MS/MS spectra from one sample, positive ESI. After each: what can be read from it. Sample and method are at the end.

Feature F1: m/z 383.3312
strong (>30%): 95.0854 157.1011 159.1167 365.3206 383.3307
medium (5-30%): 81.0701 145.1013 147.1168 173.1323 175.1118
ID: Ion formula C27H43O+; adduct and structure open. Class: Steroids and steroid derivatives. Confidence 1.00. RT 707 s.
Annotated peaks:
383.3307: C27H43O+ (precursor)
365.3206: C27H41+
175.1118: C12H15O+
173.1323: C13H17+
159.1167: C12H15+
157.1011: C12H13+
147.1168: C11H15+
145.1013: C11H13+
95.0854: C7H11+
81.0701: C6H9+

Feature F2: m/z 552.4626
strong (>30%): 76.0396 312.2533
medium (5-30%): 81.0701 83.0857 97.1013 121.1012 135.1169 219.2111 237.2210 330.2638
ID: Ion formula C33H62NO5+; adduct and structure open. Class: Carboxylic acids and derivatives. Confidence 1.00. RT 706 s.
Annotated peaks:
330.2638: C18H36NO4+
312.2533: C18H34NO3+
237.2210: C16H29O+
219.2111: C16H27+
135.1169: C10H15+
121.1012: C9H13+
97.1013: C7H13+
83.0857: C6H11+
81.0701: C6H9+
76.0396: C2H6NO2+

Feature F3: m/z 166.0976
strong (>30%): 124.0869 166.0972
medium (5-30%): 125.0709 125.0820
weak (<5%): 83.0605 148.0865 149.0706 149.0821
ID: C8H12N3O+; most likely C8H11N3O as [M+H]+. No structure assigned. Confidence 0.88. RT 739 s.
Possible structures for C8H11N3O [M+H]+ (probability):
N-(2,5-dimethylpyrimidin-4-yl)acetamide, CC(=O)Nc1nc(C)ncc1C (in silico), p=9%
CC(=O)Nc1cnc(C)nc1C (in silico), p=4%
CC(=O)Nc1nc(C)cnc1C (in silico), p=4%
other, p=83%
Annotated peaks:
166.0972: C8H12N3O+ (precursor)
149.0706: C8H9N2O+
125.0709: C6H9N2O+
124.0869: C6H10N3+
83.0605: C4H7N2+

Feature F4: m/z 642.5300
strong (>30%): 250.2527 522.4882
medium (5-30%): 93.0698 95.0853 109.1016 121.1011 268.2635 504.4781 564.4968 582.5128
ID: C37H72NO7+; most likely C37H71NO7 as [M+H]+. No structure assigned. Confidence 0.99. RT 727 s.
Annotated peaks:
564.4968: C35H66NO4+
522.4882: C33H64NO3+
504.4781: C33H62NO2+
268.2635: C17H34NO+
250.2527: C17H32N+
121.1011: C9H13+
109.1016: C8H13+
95.0853: C7H11+
93.0698: C7H9+

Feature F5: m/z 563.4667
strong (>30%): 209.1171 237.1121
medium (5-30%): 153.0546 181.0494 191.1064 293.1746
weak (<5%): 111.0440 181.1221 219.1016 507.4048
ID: Ion formula C35H63O5+; adduct and structure open. Confidence 0.98. RT 727 s.
Annotated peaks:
507.4048: C31H55O5+
293.1746: C17H25O4+
237.1121: C13H17O4+
219.1016: C13H15O3+
209.1171: C12H17O3+
191.1064: C12H15O2+
181.0494: C9H9O4+
153.0546: C8H9O3+
111.0440: C6H7O2+

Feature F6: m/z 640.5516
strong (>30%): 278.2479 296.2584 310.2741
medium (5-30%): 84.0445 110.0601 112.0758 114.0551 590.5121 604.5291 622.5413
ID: Ion formula C38H74NO6+; adduct and structure open. Confidence 0.98. RT 705 s.
Annotated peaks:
622.5413: C38H72NO5+
604.5291: C38H70NO4+
310.2741: C19H36NO2+
296.2584: C18H34NO2+
278.2479: C18H32NO+
114.0551: C5H8NO2+
112.0758: C6H10NO+
110.0601: C6H8NO+
84.0445: C4H6NO+

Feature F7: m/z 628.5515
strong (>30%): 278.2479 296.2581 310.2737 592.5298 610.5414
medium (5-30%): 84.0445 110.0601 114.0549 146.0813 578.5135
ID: C37H74NO6+; most likely C37H73NO6 as [M+H]+. No structure assigned. Confidence 0.98. RT 737 s.
Annotated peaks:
610.5414: C37H72NO5+
592.5298: C37H70NO4+
578.5135: C36H68NO4+
310.2737: C19H36NO2+
296.2581: C18H34NO2+
278.2479: C18H32NO+
146.0813: C6H12NO3+
114.0549: C5H8NO2+
110.0601: C6H8NO+
84.0445: C4H6NO+

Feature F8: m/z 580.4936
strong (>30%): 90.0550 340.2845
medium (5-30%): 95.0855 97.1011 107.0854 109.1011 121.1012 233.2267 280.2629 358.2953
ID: Ion formula C35H66NO5+; adduct and structure open. Class: Carboxylic acids and derivatives. Confidence 1.00. RT 703 s.
Annotated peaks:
358.2953: C20H40NO4+
340.2845: C20H38NO3+
280.2629: C18H34NO+
233.2267: C17H29+
121.1012: C9H13+
109.1011: C8H13+
107.0854: C8H11+
97.1011: C7H13+
95.0855: C7H11+
90.0550: C3H8NO2+

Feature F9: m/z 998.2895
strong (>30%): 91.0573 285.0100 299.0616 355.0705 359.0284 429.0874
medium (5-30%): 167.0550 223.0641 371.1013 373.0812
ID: Unknown. RT 752 s.

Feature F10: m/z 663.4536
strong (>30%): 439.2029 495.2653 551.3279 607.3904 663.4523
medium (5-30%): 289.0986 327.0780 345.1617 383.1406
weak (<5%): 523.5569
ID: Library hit: Tris(2,4-di-tert-butylphenyl)phosphate; C42H63O4P; [M+H]+; CC(C)(C)c1ccc(OP(=O)(Oc2ccc(C(C)(C)C)cc2C(C)(C)C)Oc2ccc(C(C)(C)C)cc2C(C)(C)C)c(C(C)(C)C)c1. Class: Organic phosphoric acids and derivatives. RT 730 s.
Annotated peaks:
663.4523: C42H64O4P+ (precursor)
607.3904: C38H56O4P+
551.3279: C34H48O4P+
495.2653: C30H40O4P+
439.2029: C26H32O4P+
383.1406: C22H24O4P+

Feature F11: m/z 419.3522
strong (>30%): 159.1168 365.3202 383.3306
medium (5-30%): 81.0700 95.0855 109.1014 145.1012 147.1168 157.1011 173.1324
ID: C27H47O3+; most likely C27H46O3 as [M+H]+. No structure assigned. Class: Steroids and steroid derivatives. Confidence 0.96. RT 707 s.
Annotated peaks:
383.3306: C27H43O+
365.3202: C27H41+
173.1324: C13H17+
159.1168: C12H15+
157.1011: C12H13+
147.1168: C11H15+
145.1012: C11H13+
109.1014: C8H13+
95.0855: C7H11+
81.0700: C6H9+

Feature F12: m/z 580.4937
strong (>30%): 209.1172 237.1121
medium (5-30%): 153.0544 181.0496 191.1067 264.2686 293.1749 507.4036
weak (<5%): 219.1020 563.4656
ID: C35H66NO5+; most likely C35H62O5 as [M+NH4]+. No structure assigned. Confidence 0.86. RT 728 s.
Annotated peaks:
563.4656: C35H63O5+
507.4036: C31H55O5+
293.1749: C17H25O4+
264.2686: C18H34N+
237.1121: C13H17O4+
219.1020: C13H15O3+
209.1172: C12H17O3+
191.1067: C12H15O2+
181.0496: C9H9O4+
153.0544: C8H9O3+

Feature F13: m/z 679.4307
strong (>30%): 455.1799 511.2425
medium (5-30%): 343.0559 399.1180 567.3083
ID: Unknown. RT 730 s.

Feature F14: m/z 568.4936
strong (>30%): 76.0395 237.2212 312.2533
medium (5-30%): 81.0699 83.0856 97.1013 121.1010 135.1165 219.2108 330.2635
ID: Ion formula C34H66NO5+; adduct and structure open. Class: Carboxylic acids and derivatives. Confidence 1.00. RT 729 s.
Annotated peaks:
330.2635: C18H36NO4+
312.2533: C18H34NO3+
237.2212: C16H29O+
219.2108: C16H27+
135.1165: C10H15+
121.1010: C9H13+
97.1013: C7H13+
83.0856: C6H11+
81.0699: C6H9+
76.0395: C2H6NO2+

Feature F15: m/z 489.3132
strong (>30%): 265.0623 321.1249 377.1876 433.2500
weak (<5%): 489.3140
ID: C29H46O4P+; most likely C29H45O4P as [M+H]+. No structure assigned. Class: Organic phosphoric acids and derivatives. Confidence 0.95. RT 718 s.
Possible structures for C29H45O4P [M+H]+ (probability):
bis(2,4-ditert-butylphenyl) methyl phosphate, COP(=O)(Oc1ccc(C(C)(C)C)cc1C(C)(C)C)Oc1ccc(C(C)(C)C)cc1C(C)(C)C, p=30%
Cc1cc(C(C)(C)C)c(OP(=O)(O)Oc2ccc(C(C)(C)C)cc2C(C)(C)C)c(C(C)(C)C)c1 (in silico), p=8%
other, p=62%
Annotated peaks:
489.3140: C29H46O4P+ (precursor)
433.2500: C25H38O4P+
377.1876: C21H30O4P+
321.1249: C17H22O4P+
265.0623: C13H14O4P+

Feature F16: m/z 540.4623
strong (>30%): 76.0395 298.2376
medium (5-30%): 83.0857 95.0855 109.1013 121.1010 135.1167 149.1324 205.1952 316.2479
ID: Ion formula C32H62NO5+; adduct and structure open. Class: Carboxylic acids and derivatives. Confidence 1.00. RT 708 s.
Annotated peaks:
316.2479: C17H34NO4+
298.2376: C17H32NO3+
205.1952: C15H25+
149.1324: C11H17+
135.1167: C10H15+
121.1010: C9H13+
109.1013: C8H13+
95.0855: C7H11+
83.0857: C6H11+
76.0395: C2H6NO2+

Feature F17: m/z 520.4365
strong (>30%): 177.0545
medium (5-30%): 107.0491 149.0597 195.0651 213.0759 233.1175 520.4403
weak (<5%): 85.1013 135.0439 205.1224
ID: C32H58NO4+; most likely C32H54O4 as [M+NH4]+. No structure assigned. Confidence 0.94. RT 767 s.
Annotated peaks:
520.4403: C32H58NO4+ (precursor)
233.1175: C14H17O3+
205.1224: C13H17O2+
195.0651: C10H11O4+
177.0545: C10H9O3+
149.0597: C9H9O2+
135.0439: C8H7O2+
107.0491: C7H7O+
85.1013: C6H13+

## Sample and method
Mass spectrometer: Q Exactive
Run type: blank
Method: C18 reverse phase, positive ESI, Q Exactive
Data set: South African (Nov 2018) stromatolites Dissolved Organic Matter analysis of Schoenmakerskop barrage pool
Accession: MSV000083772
